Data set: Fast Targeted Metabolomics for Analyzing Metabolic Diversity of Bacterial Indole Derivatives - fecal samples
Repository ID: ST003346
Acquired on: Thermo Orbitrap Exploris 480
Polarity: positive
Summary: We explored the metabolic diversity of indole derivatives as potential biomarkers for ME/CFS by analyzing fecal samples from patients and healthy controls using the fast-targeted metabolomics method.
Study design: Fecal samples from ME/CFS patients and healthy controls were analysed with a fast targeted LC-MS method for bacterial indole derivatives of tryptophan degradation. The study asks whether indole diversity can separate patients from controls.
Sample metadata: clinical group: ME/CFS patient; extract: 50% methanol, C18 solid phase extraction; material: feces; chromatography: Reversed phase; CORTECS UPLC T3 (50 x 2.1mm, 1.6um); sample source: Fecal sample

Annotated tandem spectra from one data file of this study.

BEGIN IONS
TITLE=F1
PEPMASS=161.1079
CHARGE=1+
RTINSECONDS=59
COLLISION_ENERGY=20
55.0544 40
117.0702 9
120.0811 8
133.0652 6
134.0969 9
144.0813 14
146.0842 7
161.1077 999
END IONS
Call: Ion C10H13N2+, likely [M+H]+ of C10H12N2; structure open. Confidence 0.87.

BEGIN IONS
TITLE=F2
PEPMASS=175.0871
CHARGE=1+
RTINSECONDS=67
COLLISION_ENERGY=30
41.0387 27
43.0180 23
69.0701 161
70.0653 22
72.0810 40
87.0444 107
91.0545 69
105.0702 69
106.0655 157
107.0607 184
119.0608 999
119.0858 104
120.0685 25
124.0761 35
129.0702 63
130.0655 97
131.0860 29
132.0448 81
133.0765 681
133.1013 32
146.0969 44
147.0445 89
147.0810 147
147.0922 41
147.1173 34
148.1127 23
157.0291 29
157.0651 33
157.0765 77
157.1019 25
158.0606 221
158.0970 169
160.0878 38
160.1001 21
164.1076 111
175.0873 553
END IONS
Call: Ion C10H11N2O+, likely [M+H]+ of C10H10N2O; structure open. Confidence 0.78.

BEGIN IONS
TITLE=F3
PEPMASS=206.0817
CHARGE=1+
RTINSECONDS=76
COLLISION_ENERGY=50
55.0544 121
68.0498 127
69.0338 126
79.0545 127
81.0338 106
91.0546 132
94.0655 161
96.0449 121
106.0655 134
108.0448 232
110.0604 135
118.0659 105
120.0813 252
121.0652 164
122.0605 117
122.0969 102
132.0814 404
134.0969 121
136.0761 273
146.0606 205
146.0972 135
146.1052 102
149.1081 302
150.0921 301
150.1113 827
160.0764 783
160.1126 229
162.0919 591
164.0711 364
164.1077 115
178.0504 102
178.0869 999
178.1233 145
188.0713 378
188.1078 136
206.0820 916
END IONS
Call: Ion formula C11H12NO3+; adduct and structure open. Confidence 0.99.

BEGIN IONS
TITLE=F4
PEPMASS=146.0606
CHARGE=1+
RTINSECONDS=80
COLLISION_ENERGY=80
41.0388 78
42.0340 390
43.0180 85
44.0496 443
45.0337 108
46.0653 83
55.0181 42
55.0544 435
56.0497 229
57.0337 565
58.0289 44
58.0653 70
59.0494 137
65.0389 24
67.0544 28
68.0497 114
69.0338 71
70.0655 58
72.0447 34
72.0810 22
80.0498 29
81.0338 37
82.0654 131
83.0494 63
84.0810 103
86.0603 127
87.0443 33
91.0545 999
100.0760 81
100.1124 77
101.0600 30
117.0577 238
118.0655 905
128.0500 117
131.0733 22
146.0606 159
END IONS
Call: Ion formula C9H8NO+; adduct and structure open. Confidence 1.00.

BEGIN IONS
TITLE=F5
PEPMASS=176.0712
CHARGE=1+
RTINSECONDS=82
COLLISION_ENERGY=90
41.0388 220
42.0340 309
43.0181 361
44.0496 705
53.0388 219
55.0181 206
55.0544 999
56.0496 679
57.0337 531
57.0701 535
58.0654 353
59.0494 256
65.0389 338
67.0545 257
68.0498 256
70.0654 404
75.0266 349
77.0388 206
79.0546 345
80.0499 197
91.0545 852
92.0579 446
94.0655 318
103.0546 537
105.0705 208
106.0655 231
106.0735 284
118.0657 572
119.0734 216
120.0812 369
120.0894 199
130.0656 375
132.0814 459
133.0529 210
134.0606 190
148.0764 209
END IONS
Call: Ion formula C10H10NO2+; adduct and structure open. Confidence 1.00.

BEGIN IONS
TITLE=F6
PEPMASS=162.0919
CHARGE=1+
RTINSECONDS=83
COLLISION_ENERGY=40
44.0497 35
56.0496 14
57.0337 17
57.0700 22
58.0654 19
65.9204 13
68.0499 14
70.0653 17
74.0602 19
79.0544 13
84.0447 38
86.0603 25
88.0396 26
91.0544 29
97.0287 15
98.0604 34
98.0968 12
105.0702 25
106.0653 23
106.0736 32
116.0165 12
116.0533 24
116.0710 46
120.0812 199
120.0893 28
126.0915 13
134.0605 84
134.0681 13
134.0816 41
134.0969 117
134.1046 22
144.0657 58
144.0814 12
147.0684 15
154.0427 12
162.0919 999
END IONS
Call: Ion formula C10H12NO+; adduct and structure open. Confidence 1.00.

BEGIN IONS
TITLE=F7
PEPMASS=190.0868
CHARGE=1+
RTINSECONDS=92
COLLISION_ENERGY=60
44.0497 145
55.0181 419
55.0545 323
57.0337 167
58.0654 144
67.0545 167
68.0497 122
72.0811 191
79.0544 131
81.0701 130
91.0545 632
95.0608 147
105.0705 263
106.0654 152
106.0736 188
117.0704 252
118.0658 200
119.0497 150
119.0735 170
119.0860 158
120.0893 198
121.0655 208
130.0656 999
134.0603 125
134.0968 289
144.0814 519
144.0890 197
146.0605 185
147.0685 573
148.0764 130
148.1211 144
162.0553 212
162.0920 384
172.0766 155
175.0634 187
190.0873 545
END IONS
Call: Ion formula C11H12NO2+; adduct and structure open. Confidence 1.00.
